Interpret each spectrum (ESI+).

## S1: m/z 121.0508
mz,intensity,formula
43.0295,1,
52.0186,4,C3H2N+ loss of C2H3N3
53.9391,2,
60.9869,11,
67.0288,14,C3H3N2+ loss of C2H2N2
79.9441,2,
94.0396,44,C4H4N3+ loss of HCN
104.0245,1,
121.0507,100,precursor
Assignment: Purine, C5H4N4, [M+H]+, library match (level 2). SMILES c1ncnc2[nH]cnc12. Belongs to Organoheterocyclic compounds / Imidazopyrimidines. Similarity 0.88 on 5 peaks.

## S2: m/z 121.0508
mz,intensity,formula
40.0190,1,C2H2N+ loss of C3H3N3
43.9829,1,
52.0188,6,C3H2N+ loss of C2H3N3
53.9401,2,
56.9356,1,
60.9866,5,
67.0291,18,C3H3N2+ loss of C2H2N2
79.9423,5,
94.0398,57,C4H4N3+ loss of HCN
121.0508,100,precursor
Assignment: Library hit: Purine; C5H4N4; [M+H]+; c1ncc2nc[nH]c2n1. (Organoheterocyclic compounds / Imidazopyrimidines). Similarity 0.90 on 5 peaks.

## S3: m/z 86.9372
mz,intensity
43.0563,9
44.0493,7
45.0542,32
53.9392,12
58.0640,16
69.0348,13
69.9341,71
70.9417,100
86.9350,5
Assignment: No confident match or formula.

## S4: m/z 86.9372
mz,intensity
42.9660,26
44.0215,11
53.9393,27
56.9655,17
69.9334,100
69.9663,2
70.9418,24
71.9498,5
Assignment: Unknown.

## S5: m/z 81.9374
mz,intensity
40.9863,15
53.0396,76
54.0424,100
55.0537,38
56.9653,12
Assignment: Unknown.

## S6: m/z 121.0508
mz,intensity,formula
43.0299,2,
52.0185,6,C3H2N+ loss of C2H3N3
60.9863,3,
67.0291,21,C3H3N2+ loss of C2H2N2
79.9417,5,
94.0401,70,C4H4N3+ loss of HCN
121.0508,100,precursor
Assignment: C5H4N4, seen as [M+H]+. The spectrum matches Purine, c1ncc2nc[nH]c2n1 (MSI level 2). Class: Organoheterocyclic compounds / Imidazopyrimidines. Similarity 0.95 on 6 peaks.

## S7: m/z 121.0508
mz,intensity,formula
43.0292,2,
52.0189,5,C3H2N+ loss of C2H3N3
60.9866,4,
67.0296,18,C3H3N2+ loss of C2H2N2
77.0127,1,C4HN2+ loss of CH4N2
79.9415,7,
94.0400,56,C4H4N3+ loss of HCN
121.0510,100,precursor
Assignment: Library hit: Purine; C5H4N4; [M+H]+; c1ncc2nc[nH]c2n1. Belongs to Organoheterocyclic compounds > Imidazopyrimidines. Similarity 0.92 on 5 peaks.

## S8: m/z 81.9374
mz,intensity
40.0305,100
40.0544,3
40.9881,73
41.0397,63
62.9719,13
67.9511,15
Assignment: Unassigned.

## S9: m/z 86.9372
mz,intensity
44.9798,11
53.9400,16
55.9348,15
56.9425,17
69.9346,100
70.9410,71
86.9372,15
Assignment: Unknown.

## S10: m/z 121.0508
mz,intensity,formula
40.0188,2,C2H2N+ loss of C3H3N3
43.0298,4,
52.0185,3,C3H2N+ loss of C2H3N3
60.9863,5,
64.9782,1,
67.0296,16,C3H3N2+ loss of C2H2N2
79.9425,3,
94.0402,42,C4H4N3+ loss of HCN
121.0508,100,precursor
Assignment: C5H4N4, seen as [M+H]+. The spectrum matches Purine, c1ncc2nc[nH]c2n1 (MSI level 2). (Organoheterocyclic compounds / Imidazopyrimidines). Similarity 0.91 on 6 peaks.

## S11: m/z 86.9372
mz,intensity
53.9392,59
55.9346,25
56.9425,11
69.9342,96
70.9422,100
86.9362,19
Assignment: Not annotated.

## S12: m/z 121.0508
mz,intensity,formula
43.0286,2,
52.0188,8,C3H2N+ loss of C2H3N3
60.9867,5,
67.0292,17,C3H3N2+ loss of C2H2N2
77.0134,3,C4HN2+ loss of CH4N2
94.0401,78,C4H4N3+ loss of HCN
121.0508,100,precursor
Assignment: [M+H]+, C5H4N4, c12cncnc1[nH]cn2, Purine [level 2]. Class: Imidazopyrimidines. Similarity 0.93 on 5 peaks.

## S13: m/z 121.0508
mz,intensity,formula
40.0264,1,
43.0293,3,
52.0184,4,C3H2N+ loss of C2H3N3
60.9871,5,
67.0288,17,C3H3N2+ loss of C2H2N2
79.9402,1,
94.0401,48,C4H4N3+ loss of HCN
104.0243,1,
121.0506,100,precursor
Assignment: Putatively Purine (C5H4N4, [M+H]+): c1ncc2nc[nH]c2n1. (Organoheterocyclic compounds > Imidazopyrimidines). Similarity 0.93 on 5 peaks.

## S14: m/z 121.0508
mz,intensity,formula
43.0298,5,
52.0186,4,C3H2N+ loss of C2H3N3
60.9862,8,
67.0291,15,C3H3N2+ loss of C2H2N2
79.9423,5,
94.0401,54,C4H4N3+ loss of HCN
104.0240,3,
121.0507,100,precursor
Assignment: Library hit: Purine; C5H4N4; [M+H]+; n1c[nH]c2ncncc12. (Organoheterocyclic compounds / Imidazopyrimidines). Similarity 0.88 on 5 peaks.

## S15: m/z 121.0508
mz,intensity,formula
43.0289,2,
52.0193,2,
60.9865,6,
67.0295,24,C3H3N2+ loss of C2H2N2
79.9421,3,
94.0400,62,C4H4N3+ loss of HCN
104.0225,2,
121.0507,100,precursor
Assignment: Neutral formula C5H4N4 ([M+H]+); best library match Purine, SMILES c1ncc2nc[nH]c2n1. Belongs to Organoheterocyclic compounds / Imidazopyrimidines. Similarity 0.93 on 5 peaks.

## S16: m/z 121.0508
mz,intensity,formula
40.0183,3,C2H2N+ loss of C3H3N3
43.0293,3,
52.0186,4,C3H2N+ loss of C2H3N3
53.9393,1,
60.9863,3,
67.0291,23,C3H3N2+ loss of C2H2N2
79.9425,5,
94.0402,64,C4H4N3+ loss of HCN
121.0507,100,precursor
Assignment: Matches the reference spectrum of Purine. Formula C5H4N4, ion [M+H]+, structure c1ncc2nc[nH]c2n1. Belongs to Imidazopyrimidines. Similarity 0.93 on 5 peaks.

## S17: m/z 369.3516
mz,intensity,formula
43.0540,24,C3H7+
71.0854,31,C5H11+
93.0710,18,
95.0850,100,C7H11+
97.1003,24,C7H13+
107.0854,39,C8H11+
109.0820,13,
111.1142,30,
123.1160,43,C9H15+
133.1000,12,
135.1169,17,C10H15+
137.1333,21,C10H17+
147.1172,22,C11H15+
161.1327,43,C12H17+
189.1630,17,C14H21+ loss of C13H24
191.1812,16,
193.1934,21,
215.1771,27,
235.2400,18,
308.8485,15,
323.7773,20,
369.3501,48,precursor
Assignment: Composition C27H45+; not identified further. Likely class: Steroids and steroid derivatives. Confidence 0.99.
Chance of each structure for C27H46O [M+H-H2O]+: 11% Cholesterol, CC(C)CCCC(C)C1CCC2C3CC=C4CC(O)CCC4(C)C3CCC12C | 9% 5alpha-cholest-7-en-3beta-ol, CC(C)CCCC(C)C1CCC2C3=CCC4CC(O)CCC4(C)C3CCC21C | 6% CC(C)CCCC(C)C1CCC2C3C(O)CC4=CCCCC4(C)C3CCC12C | 74% other

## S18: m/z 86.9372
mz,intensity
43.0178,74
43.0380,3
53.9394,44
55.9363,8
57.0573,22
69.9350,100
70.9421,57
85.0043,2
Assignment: Unassigned.

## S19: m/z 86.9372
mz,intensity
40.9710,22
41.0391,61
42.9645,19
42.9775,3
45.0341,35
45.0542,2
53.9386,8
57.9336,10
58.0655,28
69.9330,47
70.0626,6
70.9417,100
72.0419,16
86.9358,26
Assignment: No confident match or formula.

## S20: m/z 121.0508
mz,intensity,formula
43.0296,2,
52.0186,7,C3H2N+ loss of C2H3N3
53.9391,2,
60.9874,6,
67.0293,19,C3H3N2+ loss of C2H2N2
79.9419,3,
94.0400,50,C4H4N3+ loss of HCN
121.0509,100,precursor
Assignment: [M+H]+ of Purine (C5H4N4); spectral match. c1ncc2nc[nH]c2n1. Compound class: Organoheterocyclic compounds / Imidazopyrimidines. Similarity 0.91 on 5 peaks.

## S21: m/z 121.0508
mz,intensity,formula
43.0290,2,
52.0184,3,C3H2N+ loss of C2H3N3
53.9396,2,
60.9868,6,
67.0297,23,C3H3N2+ loss of C2H2N2
79.9414,5,
94.0402,73,C4H4N3+ loss of HCN
121.0509,100,precursor
Assignment: Level 2: Purine | C5H4N4 | [M+H]+ | c1ncc2nc[nH]c2n1. Class: Organoheterocyclic compounds / Imidazopyrimidines. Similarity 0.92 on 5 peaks.

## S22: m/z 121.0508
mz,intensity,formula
43.0292,3,
52.0185,6,C3H2N+ loss of C2H3N3
53.9398,2,
60.9864,4,
67.0294,13,C3H3N2+ loss of C2H2N2
77.0139,2,C4HN2+ loss of CH4N2
79.9425,5,
94.0402,50,C4H4N3+ loss of HCN
121.0506,100,precursor
Assignment: Purine, C5H4N4, [M+H]+, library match (level 2). SMILES c1ncc2nc[nH]c2n1 Regioisomers cannot be ruled out by MS2. Class: Imidazopyrimidines. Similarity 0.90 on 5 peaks.

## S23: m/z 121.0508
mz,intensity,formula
43.0289,2,
52.0183,6,C3H2N+ loss of C2H3N3
60.9866,11,
67.0291,21,C3H3N2+ loss of C2H2N2
69.0454,2,
79.9417,2,
92.9008,2,
94.0403,58,C4H4N3+ loss of HCN
121.0508,100,precursor
Assignment: Neutral formula C5H4N4 ([M+H]+); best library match Purine, SMILES c1ncc2nc[nH]c2n1. (Organoheterocyclic compounds > Imidazopyrimidines). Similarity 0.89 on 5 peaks.

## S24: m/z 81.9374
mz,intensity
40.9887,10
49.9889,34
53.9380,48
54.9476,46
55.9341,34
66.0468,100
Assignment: Not annotated.

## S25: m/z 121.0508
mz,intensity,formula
52.0180,4,C3H2N+ loss of C2H3N3
60.9864,4,
67.0294,17,C3H3N2+ loss of C2H2N2
77.0126,2,C4HN2+ loss of CH4N2
79.9419,3,
94.0403,66,C4H4N3+ loss of HCN
121.0507,100,precursor
Assignment: C5H4N4, seen as [M+H]+. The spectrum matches Purine, c1ncc2nc[nH]c2n1 (MSI level 2). Regioisomers cannot be ruled out by MS2. Compound class: Organoheterocyclic compounds > Imidazopyrimidines. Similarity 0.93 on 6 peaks.

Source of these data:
Organism or sample type: Homo sapiens
MS platform: 6545 Q-TOF LC/MS
Dose: 05 uL injection
Study: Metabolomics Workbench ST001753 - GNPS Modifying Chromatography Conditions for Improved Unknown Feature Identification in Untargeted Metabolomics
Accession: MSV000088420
